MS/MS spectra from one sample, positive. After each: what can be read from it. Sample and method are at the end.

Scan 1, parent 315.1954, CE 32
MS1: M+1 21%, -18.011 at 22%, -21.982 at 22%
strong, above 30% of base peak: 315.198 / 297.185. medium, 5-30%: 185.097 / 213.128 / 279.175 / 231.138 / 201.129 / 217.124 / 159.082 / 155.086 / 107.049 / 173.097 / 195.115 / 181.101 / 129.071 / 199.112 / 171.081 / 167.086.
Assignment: The ion is C20H27O3+. May be an in-source fragment. Confidence 1.00. RT 730 s.
Annotated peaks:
- 107.049 C7H7O+
- 129.071 C10H9+
- 155.086 C12H11+
- 167.086 C13H11+
- 171.081 C12H11O+
- 173.097 C12H13O+
- 181.101 C14H13+
- 185.097 C13H13O+
- 199.112 C14H15O+
- 213.128 C15H17O+
- 231.138 C15H19O2+ (C5H8O lost)
- 279.175 C20H23O+ (2 H2O lost)
- 297.185 C20H25O2+ (H2O lost)
- 315.198 C20H27O3+ (precursor)

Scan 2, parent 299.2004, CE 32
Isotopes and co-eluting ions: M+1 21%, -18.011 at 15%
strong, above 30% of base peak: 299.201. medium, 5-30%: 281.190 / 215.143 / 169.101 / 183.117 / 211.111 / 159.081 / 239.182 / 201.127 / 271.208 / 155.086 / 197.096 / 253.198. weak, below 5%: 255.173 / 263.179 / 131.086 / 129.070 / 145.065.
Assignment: The ion is C20H27O2+. May be an in-source fragment. Confidence 1.00. RT 731 s.
Annotated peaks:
- 129.070 C10H9+
- 131.086 C10H11+
- 145.065 C10H9O+
- 155.086 C12H11+
- 159.081 C11H11O+
- 169.101 C13H13+
- 183.117 C14H15+
- 197.096 C14H13O+
- 201.127 C14H17O+ (C6H10O lost)
- 215.143 C15H19O+ (C5H8O lost)
- 263.179 C20H23+ (2 H2O lost)
- 281.190 C20H25O+ (H2O lost)
- 299.201 C20H27O2+ (precursor)

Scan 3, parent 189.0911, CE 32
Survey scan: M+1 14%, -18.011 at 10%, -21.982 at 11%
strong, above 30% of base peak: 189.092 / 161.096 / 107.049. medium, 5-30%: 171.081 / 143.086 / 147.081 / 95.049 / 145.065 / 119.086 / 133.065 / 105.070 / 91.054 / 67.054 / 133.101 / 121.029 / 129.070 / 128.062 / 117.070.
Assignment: The ion is C12H13O2+. Confidence 1.00. RT 731 s.
Annotated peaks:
- 67.054 C5H7+
- 91.054 C7H7+ (C5H6O2 lost)
- 95.049 C6H7O+ (C6H6O lost)
- 105.070 C8H9+ (C4H4O2 lost)
- 107.049 C7H7O+ (C5H6O lost)
- 117.070 C9H9+ (C3H4O2 lost)
- 119.086 C9H11+ (C3H2O2 lost)
- 121.029 C7H5O2+ (C5H8 lost)
- 128.062 C10H8+•
- 129.070 C10H9+ (C2H4O2 lost)
- 133.065 C9H9O+ (C3H4O lost)
- 133.101 C10H13+ (C2O2 lost)
- 143.086 C11H11+ (CH2O2 lost)
- 145.065 C10H9O+ (C2H4O lost)
- 147.081 C10H11O+ (C2H2O lost)
- 161.096 C11H13O+ (CO lost)
- 171.081 C12H11O+ (H2O lost)
- 189.092 C12H13O2+ (precursor)

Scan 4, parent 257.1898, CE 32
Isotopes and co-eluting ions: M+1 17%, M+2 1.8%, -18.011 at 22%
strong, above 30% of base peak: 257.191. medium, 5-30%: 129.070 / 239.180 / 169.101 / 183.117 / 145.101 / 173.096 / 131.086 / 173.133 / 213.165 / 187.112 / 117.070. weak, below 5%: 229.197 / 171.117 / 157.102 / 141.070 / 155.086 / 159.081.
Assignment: The ion is C18H25O+. Confidence 1.00. RT 731 s.
Annotated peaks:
- 117.070 C9H9+
- 129.070 C10H9+
- 131.086 C10H11+
- 141.070 C11H9+
- 145.101 C11H13+
- 155.086 C12H11+
- 157.102 C12H13+
- 159.081 C11H11O+ (C7H14 lost)
- 169.101 C13H13+ (C5H12O lost)
- 171.117 C13H15+ (C5H10O lost)
- 173.096 C12H13O+ (C6H12 lost)
- 173.133 C13H17+ (C5H8O lost)
- 183.117 C14H15+ (C4H10O lost)
- 187.112 C13H15O+ (C5H10 lost)
- 213.165 C16H21+ (C2H4O lost)
- 239.180 C18H23+ (H2O lost)
- 257.191 C18H25O+ (precursor)

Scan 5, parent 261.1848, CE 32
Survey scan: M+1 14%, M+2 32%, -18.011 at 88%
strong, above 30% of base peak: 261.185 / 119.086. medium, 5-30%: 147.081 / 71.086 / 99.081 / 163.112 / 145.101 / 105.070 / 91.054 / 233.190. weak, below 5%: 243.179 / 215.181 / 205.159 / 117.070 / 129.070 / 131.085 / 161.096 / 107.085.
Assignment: The ion is C17H25O2+. Confidence 0.99. RT 732 s.
Annotated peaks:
- 71.086 C5H11+
- 91.054 C7H7+
- 99.081 C6H11O+
- 105.070 C8H9+
- 107.085 C8H11+
- 117.070 C9H9+
- 119.086 C9H11+
- 129.070 C10H9+
- 131.085 C10H11+
- 145.101 C11H13+
- 147.081 C10H11O+
- 161.096 C11H13O+
- 163.112 C11H15O+ (C6H10O lost)
- 205.159 C14H21O+ (C3H4O lost)
- 233.190 C16H25O+ (CO lost)
- 261.185 C17H25O2+ (precursor)

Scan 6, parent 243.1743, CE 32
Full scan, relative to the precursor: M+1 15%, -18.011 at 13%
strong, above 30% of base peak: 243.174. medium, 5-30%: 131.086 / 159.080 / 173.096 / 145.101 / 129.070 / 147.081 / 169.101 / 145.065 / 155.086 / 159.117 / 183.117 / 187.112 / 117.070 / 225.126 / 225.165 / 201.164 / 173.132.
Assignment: The ion is C17H23O+. Confidence 1.00. RT 732 s.
Annotated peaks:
- 117.070 C9H9+
- 129.070 C10H9+
- 131.086 C10H11+
- 145.065 C10H9O+ (C7H14 lost)
- 145.101 C11H13+ (C6H10O lost)
- 147.081 C10H11O+ (C7H12 lost)
- 155.086 C12H11+ (C5H12O lost)
- 159.080 C11H11O+ (C6H12 lost)
- 159.117 C12H15+ (C5H8O lost)
- 169.101 C13H13+ (C4H10O lost)
- 173.096 C12H13O+ (C5H10 lost)
- 173.132 C13H17+ (C4H6O lost)
- 183.117 C14H15+ (C3H8O lost)
- 187.112 C13H15O+ (C4H8 lost)
- 201.164 C15H21+ (C2H2O lost)
- 225.165 C17H21+ (H2O lost)
- 243.174 C17H23O+ (precursor)

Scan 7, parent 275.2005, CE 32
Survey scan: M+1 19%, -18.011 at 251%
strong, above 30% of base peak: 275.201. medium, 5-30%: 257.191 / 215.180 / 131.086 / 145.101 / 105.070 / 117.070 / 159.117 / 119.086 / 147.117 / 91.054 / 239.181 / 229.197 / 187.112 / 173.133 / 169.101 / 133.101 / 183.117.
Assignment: The ion is C18H27O2+. Confidence 1.00. RT 732 s.
Annotated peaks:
- 91.054 C7H7+
- 105.070 C8H9+
- 117.070 C9H9+
- 119.086 C9H11+
- 131.086 C10H11+
- 133.101 C10H13+
- 145.101 C11H13+
- 147.117 C11H15+
- 159.117 C12H15+
- 173.133 C13H17+
- 187.112 C13H15O+ (C5H12O lost)
- 215.180 C16H23+ (C2H4O2 lost)
- 257.191 C18H25O+ (H2O lost)
- 275.201 C18H27O2+ (precursor)

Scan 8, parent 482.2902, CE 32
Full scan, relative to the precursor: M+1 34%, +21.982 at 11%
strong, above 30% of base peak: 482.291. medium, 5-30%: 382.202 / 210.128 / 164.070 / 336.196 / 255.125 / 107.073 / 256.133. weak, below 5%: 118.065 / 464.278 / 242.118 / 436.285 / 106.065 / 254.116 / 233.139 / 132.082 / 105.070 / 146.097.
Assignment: The ion is C29H40NO5+. Confidence 0.98. RT 734 s.
Annotated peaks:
- 105.070 C8H9+
- 106.065 C7H8N+
- 107.073 C7H9N+•
- 118.065 C8H8N+
- 132.082 C9H10N+
- 146.097 C10H12N+
- 164.070 C9H10NO2+
- 210.128 C15H16N+
- 233.139 C11H21O5+
- 242.118 C15H16NO2+
- 255.125 C16H17NO2+•
- 256.133 C16H18NO2+
- 336.196 C22H26NO2+
- 382.202 C23H28NO4+
- 436.285 C28H38NO3+ (CH2O2 lost)
- 464.278 C29H38NO4+ (H2O lost)
- 482.291 C29H40NO5+ (precursor)

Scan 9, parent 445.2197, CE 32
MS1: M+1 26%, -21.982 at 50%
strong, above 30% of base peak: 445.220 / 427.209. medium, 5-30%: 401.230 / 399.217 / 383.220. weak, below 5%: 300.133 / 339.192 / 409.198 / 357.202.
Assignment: Likely formula C23H34O7 ([M+Na]+, ion C23H34NaO7+). Confidence 0.94. RT 734 s.
Annotated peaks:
- 339.192 C20H28NaO3+
- 383.220 C22H32NaO4+ (CH2O3 lost)
- 401.230 C22H34NaO5+ (CO2 lost)
- 427.209 C23H32NaO6+ (H2O lost)
- 445.220 C23H34NaO7+ (precursor)

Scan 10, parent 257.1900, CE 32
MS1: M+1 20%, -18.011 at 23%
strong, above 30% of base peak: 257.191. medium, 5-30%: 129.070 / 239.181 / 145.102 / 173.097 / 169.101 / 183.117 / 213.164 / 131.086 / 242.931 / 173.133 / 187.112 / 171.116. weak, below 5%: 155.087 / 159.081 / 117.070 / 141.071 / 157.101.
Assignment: The ion is C18H25O+. Confidence 1.00. RT 735 s.
Annotated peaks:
- 117.070 C9H9+
- 129.070 C10H9+
- 131.086 C10H11+
- 145.102 C11H13+
- 157.101 C12H13+
- 159.081 C11H11O+ (C7H14 lost)
- 169.101 C13H13+ (C5H12O lost)
- 173.097 C12H13O+ (C6H12 lost)
- 173.133 C13H17+ (C5H8O lost)
- 183.117 C14H15+ (C4H10O lost)
- 187.112 C13H15O+ (C5H10 lost)
- 213.164 C16H21+ (C2H4O lost)
- 257.191 C18H25O+ (precursor)

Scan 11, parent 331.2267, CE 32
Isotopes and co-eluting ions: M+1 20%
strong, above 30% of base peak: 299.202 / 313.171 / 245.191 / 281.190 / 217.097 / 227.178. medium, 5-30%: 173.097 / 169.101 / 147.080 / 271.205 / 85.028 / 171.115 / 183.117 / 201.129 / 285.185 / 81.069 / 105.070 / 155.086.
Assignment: The ion is C21H31O3+. Confidence 1.00. RT 735 s.
Structure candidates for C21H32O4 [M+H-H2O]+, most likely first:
- Prostaglandin A2 methyl ester, CCCCCC(O)C=CC1C=CC(=O)C1CC=CCCCC(=O)OC, p=0.13
- CCCCCCC=CC1C=CC(=O)C1CC(O)=CCCCC(=O)OC, p=0.05
- not listed, p=0.82
Annotated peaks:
- 81.069 C6H9+
- 85.028 C4H5O2+
- 105.070 C8H9+
- 147.080 C10H11O+
- 155.086 C12H11+
- 169.101 C13H13+
- 173.097 C12H13O+
- 183.117 C14H15+
- 201.129 C14H17O+
- 245.191 C17H25O+ (C4H6O2 lost)
- 281.190 C20H25O+ (CH6O2 lost)
- 285.185 C19H25O2+ (C2H6O lost)
- 299.202 C20H27O2+ (CH4O lost)

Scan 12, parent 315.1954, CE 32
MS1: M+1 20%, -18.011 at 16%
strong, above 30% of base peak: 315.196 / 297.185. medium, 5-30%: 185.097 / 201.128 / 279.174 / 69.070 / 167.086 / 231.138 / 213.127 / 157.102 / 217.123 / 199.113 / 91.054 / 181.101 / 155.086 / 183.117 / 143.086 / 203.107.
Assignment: The ion is C20H27O3+. Confidence 1.00. RT 736 s.
Annotated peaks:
- 69.070 C5H9+
- 91.054 C7H7+
- 143.086 C11H11+
- 155.086 C12H11+
- 157.102 C12H13+
- 167.086 C13H11+
- 181.101 C14H13+
- 183.117 C14H15+
- 185.097 C13H13O+
- 199.113 C14H15O+
- 201.128 C14H17O+
- 203.107 C13H15O2+
- 213.127 C15H17O+
- 217.123 C14H17O2+ (C6H10O lost)
- 231.138 C15H19O2+ (C5H8O lost)
- 279.174 C20H23O+ (2 H2O lost)
- 297.185 C20H25O2+ (H2O lost)
- 315.196 C20H27O3+ (precursor)

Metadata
Organism: Homo sapiens
Acquired on: Thermo Q Exactive HF-X Orbitrap
Material: seminal plasma
Birth outcome: Live birth
Clinical group: low semen quality
This injection: seminal quality: LSQ
Title: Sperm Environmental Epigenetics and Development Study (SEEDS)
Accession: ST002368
